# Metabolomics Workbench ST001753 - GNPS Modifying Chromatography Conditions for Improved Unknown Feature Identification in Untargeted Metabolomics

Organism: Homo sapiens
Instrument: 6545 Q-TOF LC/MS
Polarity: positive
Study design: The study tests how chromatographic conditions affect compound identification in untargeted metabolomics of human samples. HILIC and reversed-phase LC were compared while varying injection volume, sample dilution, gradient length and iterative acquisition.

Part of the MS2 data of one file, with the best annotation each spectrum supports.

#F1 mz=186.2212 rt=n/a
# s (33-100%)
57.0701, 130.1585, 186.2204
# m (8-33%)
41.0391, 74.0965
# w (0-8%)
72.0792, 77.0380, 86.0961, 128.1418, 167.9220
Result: Ion formula C12H28N+; adduct and structure open. (p = 1.00).
Assigned peaks: 186.2204 C12H28N+ precursor; 130.1585 C8H20N+ (C4H8 lost); 74.0965 C4H12N+; 57.0701 C4H9+; 41.0391 C3H5+

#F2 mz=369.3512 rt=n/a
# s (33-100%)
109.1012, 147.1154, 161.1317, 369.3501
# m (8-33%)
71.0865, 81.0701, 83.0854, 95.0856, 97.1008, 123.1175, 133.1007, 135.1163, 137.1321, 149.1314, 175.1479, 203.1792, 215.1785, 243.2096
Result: Ion formula C27H45+; adduct and structure open. (p = 1.00).
Structure candidates, most likely first: Cholestan-3-One, CC(C)CCCC(C)C1CCC2C3CCC4CC(=O)CCC4(C)C3CCC12C as [M+H-H2O]+, p=0.18; 5-beta-cholestan-3-beta,6-beta-diol, CC(C)CCCC(C)C1CCC2C3CC(O)C4CC(O)CCC4(C)C3CCC12C as [M+H-2H2O]+, p=0.07; 5beta-cholestane-3alpha,7alpha-diol, CC(C)CCCC(C)C1CCC2C3C(O)CC4CC(O)CCC4(C)C3CCC12C as [M+H-2H2O]+, p=0.06; 5alpha-Hydroxycholesterol, CC(C)CCCC(C)C1CCC2C3CCC4(O)CC(O)CCC4(C)C3CCC12C as [M+H-2H2O]+, p=0.06; CC(C)CCCC(C)C1CCC2C3CCC4CC(O)CC(O)C4(C)C3CCC12C as [M+H-2H2O]+, p=0.05; something else, p=0.58
Assigned peaks: 369.3501 C27H45+ precursor; 243.2096 C18H27+; 215.1785 C16H23+; 203.1792 C15H23+; 175.1479 C13H19+; 161.1317 C12H17+; 149.1314 C11H17+; 137.1321 C10H17+; 135.1163 C10H15+; 133.1007 C10H13+; 123.1175 C9H15+; 109.1012 C8H13+; 97.1008 C7H13+; 95.0856 C7H11+; 83.0854 C6H11+; 81.0701 C6H9+

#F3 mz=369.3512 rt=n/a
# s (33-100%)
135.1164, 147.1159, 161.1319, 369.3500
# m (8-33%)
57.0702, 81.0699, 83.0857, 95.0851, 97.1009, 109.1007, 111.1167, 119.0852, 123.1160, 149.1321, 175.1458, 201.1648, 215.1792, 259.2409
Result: Ion formula C27H45+; adduct and structure open. Class: Steroids and steroid derivatives. (p = 1.00).
Assigned peaks: 369.3500 C27H45+ precursor; 259.2409 C19H31+; 215.1792 C16H23+; 161.1319 C12H17+; 149.1321 C11H17+; 147.1159 C11H15+; 135.1164 C10H15+; 123.1160 C9H15+; 119.0852 C9H11+; 111.1167 C8H15+; 109.1007 C8H13+; 97.1009 C7H13+; 95.0851 C7H11+; 83.0857 C6H11+; 81.0699 C6H9+; 57.0702 C4H9+

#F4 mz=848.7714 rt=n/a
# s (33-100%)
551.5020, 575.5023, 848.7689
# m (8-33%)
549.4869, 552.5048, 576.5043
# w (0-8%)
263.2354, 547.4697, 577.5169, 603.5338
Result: Level 3: TG 50:2 | C53H98O6 | [M+NH4]+.
Assigned peaks: 848.7689 C53H102NO6+ precursor; 603.5338 C39H71O4+; 577.5169 C37H69O4+; 575.5023 C37H67O4+; 551.5020 C35H67O4+; 549.4869 C35H65O4+; 547.4697 C35H63O4+; 263.2354 C18H31O+

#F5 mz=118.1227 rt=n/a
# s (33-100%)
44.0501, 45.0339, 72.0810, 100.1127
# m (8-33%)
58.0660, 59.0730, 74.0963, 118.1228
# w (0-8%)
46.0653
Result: [M+H]+, C6H15NO, C(C)N(CC)CCO, N,N-Diethylethanolamine [level 2].
Assigned peaks: 118.1228 C6H16NO+ precursor; 100.1127 C6H14N+ (H2O lost); 74.0963 C4H12N+ (C2H4O lost); 72.0810 C4H10N+ (C2H6O lost); 46.0653 C2H8N+ (C4H8O lost); 45.0339 C2H5O+ (C4H11N lost); 44.0501 C2H6N+ (C4H10O lost)

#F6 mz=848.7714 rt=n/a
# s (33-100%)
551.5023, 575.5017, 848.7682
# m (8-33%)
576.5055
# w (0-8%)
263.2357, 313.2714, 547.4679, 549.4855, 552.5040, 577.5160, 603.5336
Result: triacylglycerol; TG 50:2; C53H98O6; [M+NH4]+.
Assigned peaks: 848.7682 C53H102NO6+ precursor; 577.5160 C37H69O4+; 575.5017 C37H67O4+; 551.5023 C35H67O4+; 549.4855 C35H65O4+; 263.2357 C18H31O+

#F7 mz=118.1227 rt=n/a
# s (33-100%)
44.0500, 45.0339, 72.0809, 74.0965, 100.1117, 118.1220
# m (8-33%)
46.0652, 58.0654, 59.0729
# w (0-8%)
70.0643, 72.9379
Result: C6H15NO, seen as [M+H]+. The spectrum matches N,N-Diethylethanolamine, CCN(CC)CCO (MSI level 2).
Assigned peaks: 118.1220 C6H16NO+ precursor; 100.1117 C6H14N+ (H2O lost); 74.0965 C4H12N+ (C2H4O lost); 72.0809 C4H10N+ (C2H6O lost); 70.0643 C4H8N+ (C2H8O lost); 58.0654 C3H8N+ (C3H8O lost); 46.0652 C2H8N+ (C4H8O lost); 45.0339 C2H5O+ (C4H11N lost); 44.0500 C2H6N+ (C4H10O lost)

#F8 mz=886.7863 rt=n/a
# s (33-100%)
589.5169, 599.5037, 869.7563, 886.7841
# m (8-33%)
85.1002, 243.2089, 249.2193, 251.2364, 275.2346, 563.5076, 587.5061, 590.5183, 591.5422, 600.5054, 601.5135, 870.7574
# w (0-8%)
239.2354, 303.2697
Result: Level 3: TG 53:4 | C56H100O6 | [M+NH4]+. Sum composition; the individual chains are not resolved.
Assigned peaks: 886.7841 C56H104NO6+ precursor; 869.7563 C56H101O6+ (NH3 lost); 599.5037 C39H67O4+; 589.5169 C38H69O4+; 251.2364 C17H31O+; 239.2354 C16H31O+; 85.1002 C6H13+

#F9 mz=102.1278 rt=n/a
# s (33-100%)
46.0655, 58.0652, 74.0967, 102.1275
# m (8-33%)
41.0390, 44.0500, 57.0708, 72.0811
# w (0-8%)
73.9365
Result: Ion formula C6H16N+; adduct and structure open. (p = 1.00).
Assigned peaks: 102.1275 C6H16N+ precursor; 74.0967 C4H12N+ (C2H4 lost); 72.0811 C4H10N+ (C2H6 lost); 58.0652 C3H8N+ (C3H8 lost); 46.0655 C2H8N+ (C4H8 lost); 44.0500 C2H6N+ (C4H10 lost); 41.0390 C3H5+ (C3H11N lost)

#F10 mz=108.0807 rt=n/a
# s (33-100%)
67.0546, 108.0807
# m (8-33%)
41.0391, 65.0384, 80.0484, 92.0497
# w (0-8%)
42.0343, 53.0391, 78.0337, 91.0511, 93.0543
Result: Putatively 2,6-Dimethylpyridine (C7H9N, [M+H]+): Cc1cccc(C)n1.
Assigned peaks: 108.0807 C7H10N+ precursor; 92.0497 C6H6N+ (CH4 lost); 80.0484 C5H6N+ (C2H4 lost); 67.0546 C5H7+ (C2H3N lost); 65.0384 C5H5+ (C2H5N lost); 42.0343 C2H4N+ (C5H6 lost); 41.0391 C3H5+ (C4H5N lost)

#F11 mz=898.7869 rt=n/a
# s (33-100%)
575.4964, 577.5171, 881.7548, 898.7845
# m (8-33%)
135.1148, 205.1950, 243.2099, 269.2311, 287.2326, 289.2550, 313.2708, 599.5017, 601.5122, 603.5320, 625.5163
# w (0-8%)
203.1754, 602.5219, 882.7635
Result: Lipid: TG 54:5 (C57H100O6, [M+NH4]+). Only the total of carbons and double bonds is known.
Assigned peaks: 898.7845 C57H104NO6+ precursor; 882.7635 C57H102O6+•; 881.7548 C57H101O6+ (NH3 lost); 625.5163 C41H69O4+; 603.5320 C39H71O4+; 599.5017 C39H67O4+; 577.5171 C37H69O4+; 243.2099 C18H27+; 205.1950 C15H25+

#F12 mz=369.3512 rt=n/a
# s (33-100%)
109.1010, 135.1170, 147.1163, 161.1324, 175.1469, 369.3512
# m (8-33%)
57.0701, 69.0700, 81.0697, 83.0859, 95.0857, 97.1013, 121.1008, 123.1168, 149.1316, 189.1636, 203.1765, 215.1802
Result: Ion formula C27H45+; adduct and structure open. Class: Steroids and steroid derivatives. (p = 1.00).
Assigned peaks: 369.3512 C27H45+ precursor; 189.1636 C14H21+; 175.1469 C13H19+; 161.1324 C12H17+; 149.1316 C11H17+; 147.1163 C11H15+; 135.1170 C10H15+; 123.1168 C9H15+; 121.1008 C9H13+; 109.1010 C8H13+; 97.1013 C7H13+; 95.0857 C7H11+; 83.0859 C6H11+; 81.0697 C6H9+; 69.0700 C5H9+; 57.0701 C4H9+

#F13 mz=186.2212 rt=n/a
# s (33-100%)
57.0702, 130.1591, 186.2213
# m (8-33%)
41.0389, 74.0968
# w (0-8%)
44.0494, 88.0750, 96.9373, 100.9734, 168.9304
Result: Ion formula C12H28N+; adduct and structure open. Class: Organonitrogen compounds. (p = 1.00).
Assigned peaks: 186.2213 C12H28N+ precursor; 130.1591 C8H20N+ (C4H8 lost); 74.0968 C4H12N+; 57.0702 C4H9+; 41.0389 C3H5+

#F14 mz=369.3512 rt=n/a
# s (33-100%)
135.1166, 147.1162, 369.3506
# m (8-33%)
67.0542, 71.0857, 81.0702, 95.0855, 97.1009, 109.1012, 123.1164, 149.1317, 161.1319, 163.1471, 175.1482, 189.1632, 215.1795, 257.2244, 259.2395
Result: Ion formula C27H45+; adduct and structure open. Class: Steroids and steroid derivatives. (p = 1.00).
Assigned peaks: 369.3506 C27H45+ precursor; 215.1795 C16H23+; 189.1632 C14H21+; 175.1482 C13H19+; 163.1471 C12H19+; 161.1319 C12H17+; 149.1317 C11H17+; 147.1162 C11H15+; 135.1166 C10H15+; 123.1164 C9H15+; 109.1012 C8H13+; 97.1009 C7H13+; 95.0855 C7H11+; 81.0702 C6H9+; 71.0857 C5H11+; 67.0542 C5H7+

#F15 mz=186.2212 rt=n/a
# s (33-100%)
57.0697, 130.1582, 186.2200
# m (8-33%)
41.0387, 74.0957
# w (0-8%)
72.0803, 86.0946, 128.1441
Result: Ion formula C12H28N+; adduct and structure open. Class: Organonitrogen compounds. (p = 1.00).
Assigned peaks: 186.2200 C12H28N+ precursor; 130.1582 C8H20N+ (C4H8 lost); 74.0957 C4H12N+; 72.0803 C4H10N+; 57.0697 C4H9+; 41.0387 C3H5+

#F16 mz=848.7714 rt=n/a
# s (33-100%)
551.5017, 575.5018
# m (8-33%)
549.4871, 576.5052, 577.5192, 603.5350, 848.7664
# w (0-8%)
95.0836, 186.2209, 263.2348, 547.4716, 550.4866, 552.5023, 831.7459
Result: [M+NH4]+ of TG 50:2, C53H98O6 (rule-based lipid annotation). Sum composition; the individual chains are not resolved.
Assigned peaks: 848.7664 C53H102NO6+ precursor; 603.5350 C39H71O4+; 577.5192 C37H69O4+; 575.5018 C37H67O4+; 551.5017 C35H67O4+; 549.4871 C35H65O4+; 186.2209 C12H28N+

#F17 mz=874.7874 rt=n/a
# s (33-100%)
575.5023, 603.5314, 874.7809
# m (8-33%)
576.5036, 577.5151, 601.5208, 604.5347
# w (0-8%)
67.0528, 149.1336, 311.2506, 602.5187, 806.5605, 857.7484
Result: Level 3: TG 52:3 | C55H100O6 | [M+NH4]+.
Assigned peaks: 874.7809 C55H104NO6+ precursor; 603.5314 C39H71O4+; 575.5023 C37H67O4+

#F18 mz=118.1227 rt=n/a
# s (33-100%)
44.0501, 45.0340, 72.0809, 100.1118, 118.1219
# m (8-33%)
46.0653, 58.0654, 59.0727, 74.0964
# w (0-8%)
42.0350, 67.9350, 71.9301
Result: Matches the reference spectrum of N,N-Diethylethanolamine. Formula C6H15NO, ion [M+H]+, structure CCN(CC)CCO.
Assigned peaks: 118.1219 C6H16NO+ precursor; 100.1118 C6H14N+ (H2O lost); 74.0964 C4H12N+ (C2H4O lost); 72.0809 C4H10N+ (C2H6O lost); 58.0654 C3H8N+ (C3H8O lost); 46.0653 C2H8N+ (C4H8O lost); 45.0340 C2H5O+ (C4H11N lost); 44.0501 C2H6N+ (C4H10O lost)

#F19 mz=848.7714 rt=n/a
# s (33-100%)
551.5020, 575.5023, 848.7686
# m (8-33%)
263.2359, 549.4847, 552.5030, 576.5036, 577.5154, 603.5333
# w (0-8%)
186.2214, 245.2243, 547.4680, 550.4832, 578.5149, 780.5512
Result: [M+NH4]+ of TG 50:2, C53H98O6 (rule-based lipid annotation).
Assigned peaks: 848.7686 C53H102NO6+ precursor; 603.5333 C39H71O4+; 577.5154 C37H69O4+; 575.5023 C37H67O4+; 551.5020 C35H67O4+; 550.4832 C34H64NO4+; 549.4847 C35H65O4+; 263.2359 C18H31O+; 186.2214 C12H28N+

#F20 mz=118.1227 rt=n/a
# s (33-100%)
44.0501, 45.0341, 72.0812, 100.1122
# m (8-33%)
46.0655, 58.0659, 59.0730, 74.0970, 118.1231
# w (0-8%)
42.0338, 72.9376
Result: Neutral formula C6H15NO ([M+H]+); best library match N,N-Diethylethanolamine, SMILES CCN(CC)CCO.
Assigned peaks: 118.1231 C6H16NO+ precursor; 100.1122 C6H14N+ (H2O lost); 74.0970 C4H12N+ (C2H4O lost); 72.0812 C4H10N+ (C2H6O lost); 58.0659 C3H8N+ (C3H8O lost); 46.0655 C2H8N+ (C4H8O lost); 45.0341 C2H5O+ (C4H11N lost); 44.0501 C2H6N+ (C4H10O lost)
